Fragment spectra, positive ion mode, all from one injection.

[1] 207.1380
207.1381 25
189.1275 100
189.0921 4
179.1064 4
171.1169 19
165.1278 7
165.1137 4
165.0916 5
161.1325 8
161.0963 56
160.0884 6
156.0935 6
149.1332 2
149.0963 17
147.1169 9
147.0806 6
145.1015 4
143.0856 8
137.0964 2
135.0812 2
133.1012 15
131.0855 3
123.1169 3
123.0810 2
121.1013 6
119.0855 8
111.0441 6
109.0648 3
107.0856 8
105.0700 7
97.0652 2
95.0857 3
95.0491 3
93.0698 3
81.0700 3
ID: The ion is C13H19O2+. Eluted at 8.2 min.
Assigned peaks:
105.0700 = C8H9+
107.0856 = C8H11+
111.0441 = C6H7O2+ (C7H12 lost)
119.0855 = C9H11+ (C4H8O2 lost)
133.1012 = C10H13+ (C3H6O2 lost)
143.0856 = C11H11+ (C2H8O2 lost)
147.0806 = C10H11O+ (C3H8O lost)
147.1169 = C11H15+ (C2H4O2 lost)
149.0963 = C10H13O+ (C3H6O lost)
161.0963 = C11H13O+ (C2H6O lost)
161.1325 = C12H17+ (CH2O2 lost)
165.0916 = C10H13O2+ (C3H6 lost)
165.1278 = C11H17O+ (C2H2O lost)
171.1169 = C13H15+ (2 H2O lost)
179.1064 = C11H15O2+ (C2H4 lost)
189.1275 = C13H17O+ (H2O lost)
207.1381 = C13H19O2+ (precursor)

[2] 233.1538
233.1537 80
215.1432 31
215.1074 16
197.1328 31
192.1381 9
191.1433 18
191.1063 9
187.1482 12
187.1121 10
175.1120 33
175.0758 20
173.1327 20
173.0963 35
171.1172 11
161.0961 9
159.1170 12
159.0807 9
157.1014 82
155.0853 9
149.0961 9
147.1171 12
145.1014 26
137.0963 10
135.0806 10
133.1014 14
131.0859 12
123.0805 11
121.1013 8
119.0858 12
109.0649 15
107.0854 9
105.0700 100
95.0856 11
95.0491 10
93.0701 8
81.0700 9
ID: The ion is C15H21O2+. Eluted at 8.2 min.
Assigned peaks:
81.0700 = C6H9+
93.0701 = C7H9+
95.0491 = C6H7O+
95.0856 = C7H11+
105.0700 = C8H9+
107.0854 = C8H11+
109.0649 = C7H9O+
119.0858 = C9H11+
123.0805 = C8H11O+
131.0859 = C10H11+
133.1014 = C10H13+
135.0806 = C9H11O+ (C6H10O lost)
137.0963 = C9H13O+ (C6H8O lost)
145.1014 = C11H13+ (C4H8O2 lost)
147.1171 = C11H15+ (C4H6O2 lost)
149.0961 = C10H13O+ (C5H8O lost)
155.0853 = C12H11+ (C3H10O2 lost)
157.1014 = C12H13+ (C3H8O2 lost)
159.0807 = C11H11O+ (C4H10O lost)
159.1170 = C12H15+ (C3H6O2 lost)
161.0961 = C11H13O+ (C4H8O lost)
171.1172 = C13H15+ (C2H6O2 lost)
173.0963 = C12H13O+ (C3H8O lost)
173.1327 = C13H17+ (C2H4O2 lost)
175.0758 = C11H11O2+ (C4H10 lost)
175.1120 = C12H15O+ (C3H6O lost)
187.1121 = C13H15O+ (C2H6O lost)
187.1482 = C14H19+ (CH2O2 lost)
191.1063 = C12H15O2+ (C3H6 lost)
191.1433 = C13H19O+ (C2H2O lost)
197.1328 = C15H17+ (2 H2O lost)
215.1432 = C15H19O+ (H2O lost)
233.1537 = C15H21O2+ (precursor)

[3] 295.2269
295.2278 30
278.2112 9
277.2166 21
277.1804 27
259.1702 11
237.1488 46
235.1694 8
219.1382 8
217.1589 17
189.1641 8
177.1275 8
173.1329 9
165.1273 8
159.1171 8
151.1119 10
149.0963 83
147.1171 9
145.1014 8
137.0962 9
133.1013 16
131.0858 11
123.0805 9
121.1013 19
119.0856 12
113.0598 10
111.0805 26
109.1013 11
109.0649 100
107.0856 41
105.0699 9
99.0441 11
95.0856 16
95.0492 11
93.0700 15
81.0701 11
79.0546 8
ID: The ion is C18H31O3+. Eluted at 8.2 min.
Assigned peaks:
79.0546 = C6H7+
81.0701 = C6H9+
93.0700 = C7H9+
95.0492 = C6H7O+
95.0856 = C7H11+
99.0441 = C5H7O2+
105.0699 = C8H9+
107.0856 = C8H11+
109.0649 = C7H9O+
109.1013 = C8H13+
111.0805 = C7H11O+
113.0598 = C6H9O2+
119.0856 = C9H11+
123.0805 = C8H11O+
131.0858 = C10H11+
133.1013 = C10H13+
137.0962 = C9H13O+
145.1014 = C11H13+
147.1171 = C11H15+
149.0963 = C10H13O+
151.1119 = C10H15O+
159.1171 = C12H15+
165.1273 = C11H17O+
177.1275 = C12H17O+
189.1641 = C14H21+
217.1589 = C15H21O+ (C3H10O2 lost)
235.1694 = C15H23O2+ (C3H8O lost)
237.1488 = C14H21O3+ (C4H10 lost)
277.2166 = C18H29O2+ (H2O lost)
295.2278 = C18H31O3+ (precursor)

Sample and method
Source given for the study: environmental samples
Instrument: Q Exactive
Study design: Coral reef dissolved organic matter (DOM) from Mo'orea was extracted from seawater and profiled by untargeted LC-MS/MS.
Method: Q Exactive LC-MS/MS, PPL extract
Material: seawater DOM (PPL extract)
Setting: coral reef, Mo'orea
Project: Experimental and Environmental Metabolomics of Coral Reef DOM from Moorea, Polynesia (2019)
